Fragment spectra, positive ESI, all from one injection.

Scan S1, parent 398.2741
(131.0701, 100)(C6H11O3+) (59.0489, 44)(C3H7O+) (103.0754, 20)(C5H11O2+) (389.0178, 8) (117.0905, 7)(C6H13O2+) (259.0120, 6) (149.0225, 6)(C8H5O3+)
Interpretation: C18H40NO8+; most likely C18H36O8 as [M+NH4]+. No structure assigned. (p = 0.96). Retention 612 s.
Possible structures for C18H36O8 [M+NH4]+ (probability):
  CC(O)COC(C)COC(C)COC(C)COC(C)COC(C)C(=O)O (in silico): 20%
  CC(O)COC(C)COC(C)COC(C)C(=O)OC(C)COC(C)CO: 3%
  none of these: 77%

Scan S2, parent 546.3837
(89.0594, 100)(C4H9O2+) (133.0857, 99)(C6H13O3+) (87.0437, 12)(C4H7O2+) (487.1768, 9) (107.0699, 7)(C4H11O3+) (59.0490, 5)(C3H7O+) (177.1118, 4)(C8H17O4+) (131.0700, 4)(C6H11O3+)
Interpretation: C25H56NO11+; most likely C25H52O11 as [M+NH4]+. No structure assigned. (p = 0.95). Retention 622 s.
Possible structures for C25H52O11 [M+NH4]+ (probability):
  CC(CO)OCC(C)OCC(C)OCC(C)OCC(C)OCCOCCOCCOCCOCCO (in silico): 11%
  CC(O)COC(C)COC(C)COC(C)COC(C)COCCOCCOCCOCCOCCO (in silico): 5%
  none of these: 84%

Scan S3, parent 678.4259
(103.0387, 100)(C4H7O3+) (89.0594, 18)(C4H9O2+) (87.0437, 17)(C4H7O2+) (133.0858, 13)(C6H13O3+) (147.0650, 7)(C6H11O4+) (131.0702, 7)(C6H11O3+)
Interpretation: C30H64NO15+; most likely C30H60O15 as [M+NH4]+. No structure assigned. (p = 0.98). Retention 624 s.
Possible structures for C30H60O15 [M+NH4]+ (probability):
  CC(C)(C)OC(=O)COCCOCCOCCOCCOCCOCCOCCOCCOCCOCCOCCOCCO: 16%
  COC(=O)COCCOCCOCCOCCOCCOCCOCCOCCOCCOCCOCCOCCOC(C)C: 8%
  none of these: 76%

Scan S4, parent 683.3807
(683.3812, 100)(C30H60NaO15+ precursor) (625.3760, 22)(C28H58NaO13+ (C2H2O2 lost)) (626.3822, 6) (491.2432, 2) (549.2856, 1)(C24H46NaO12+) (397.9296, 1) (262.7496, 1) (553.1480, 1) (92.9313, 1) (376.7912, 1) (483.6831, 1) (60.9922, 1)(CHO3+) (247.2292, 1)
Interpretation: C30H60NaO15+; most likely C30H60O15 as [M+Na]+. No structure assigned. Another ion of the same compound would help confirm this. (p = 0.92). Retention 625 s.

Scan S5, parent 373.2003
(217.1220, 100)(C14H17O2+) (169.0858, 68)(C9H13O3+) (95.0488, 57)(C6H7O+) (151.0752, 43)(C9H11O2+) (199.1114, 40)(C14H15O+) (259.1321, 35)(C16H19O3+) (355.1893, 34)(C22H27O4+ (H2O lost)) (215.1427, 31)(C15H19O+) (309.1843, 27)(C21H25O2+ (CH2O2 + H2O lost)) (149.0957, 24)(C10H13O+) (175.1115, 22)(C12H15O+) (313.1796, 21)(C20H25O3+ (C2H4O2 lost)) (295.1685, 21)(C20H23O2+ (C2H6O3 lost)) (123.0806, 19)(C8H11O+) (171.1163, 18)(C13H15+) (159.0650, 17)(C7H11O4+) (147.0802, 17)(C10H11O+) (131.0850, 17)(C10H11+) (113.0597, 17)(C6H9O2+) (187.1112, 17)(C13H15O+) (159.0797, 16)(C11H11O+) (213.1263, 16)(C15H17O+)
Interpretation: The ion is C22H29O5+. (p = 1.00). Retention 644 s.

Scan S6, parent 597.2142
(245.0631, 100)(C8H14NaO7+) (463.1573, 64)(C21H28NaO10+) (597.2149, 39)(C26H38NaO14+ precursor) (481.1310, 38)(C20H26NaO12+) (393.1516, 33)(C18H26NaO8+) (343.1362, 26)(C14H24NaO8+) (347.0735, 13)(C15H16NaO8+) (375.1416, 12)(C18H24NaO7+) (277.0676, 7)(C12H14NaO6+) (227.0523, 7)(C8H12NaO6+) (129.0522, 5)(C4H10NaO3+)
Interpretation: C26H38NaO14+; most likely C26H38O14 as [M+Na]+. No structure assigned. (p = 0.98). Retention 659 s.

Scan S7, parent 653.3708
(653.3704, 100)(C29H58NaO14+ precursor) (595.3650, 18)(C27H56NaO12+ (C2H2O2 lost)) (403.1922, 4)(C17H32NaO9+) (461.2360, 3)(C20H38NaO10+) (596.3692, 3) (519.2790, 2) (345.1507, 2)(C14H26NaO8+) (115.0283, 1) (509.7578, 1) (641.1374, 1) (385.4226, 1) (139.1793, 1) (461.5285, 1) (82.8666, 1) (217.9581, 1) (188.9499, 1) (437.1442, 1) (119.0197, 1) (379.8192, 1) (148.0964, 1) (152.8359, 1) (70.9659, 1)
Interpretation: C29H58NaO14+; most likely C29H58O14 as [M+Na]+. No structure assigned. Likely class: Carboxylic acids and derivatives. Another ion of the same compound would help confirm this. (p = 0.92). Retention 668 s.

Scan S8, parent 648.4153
(103.0387, 100)(C4H7O3+) (87.0438, 13)(C4H7O2+) (133.0858, 13)(C6H13O3+) (89.0595, 12)(C4H9O2+) (131.0702, 8)(C6H11O3+) (147.0650, 7)(C6H11O4+)
Interpretation: C29H62NO14+; most likely C29H58O14 as [M+NH4]+. No structure assigned. (p = 0.95). Retention 669 s.
Possible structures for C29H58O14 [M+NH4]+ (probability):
  COCCOCCOCCOCCOCCOCCOCCOCCOCCOCCOCCOCC(=O)OC(C)(C)C: 34%
  COC(=O)CCOCCOCCOCCOCCOCCOCCOCCOCCOCCOCCOCCOC(C)C: 10%
  none of these: 56%

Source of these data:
Source given for the study: environmental samples
Instrument: Q Exactive
Preparation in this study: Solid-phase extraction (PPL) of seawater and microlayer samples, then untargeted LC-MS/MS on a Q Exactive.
Material: filter
Setting: seaspray mesocosm
Extract: solid-phase extraction (PPL)
Data set: Environmental MEtabolomics from SEASCAPE Ocean Seaspray Mesocosm Experiment 2019
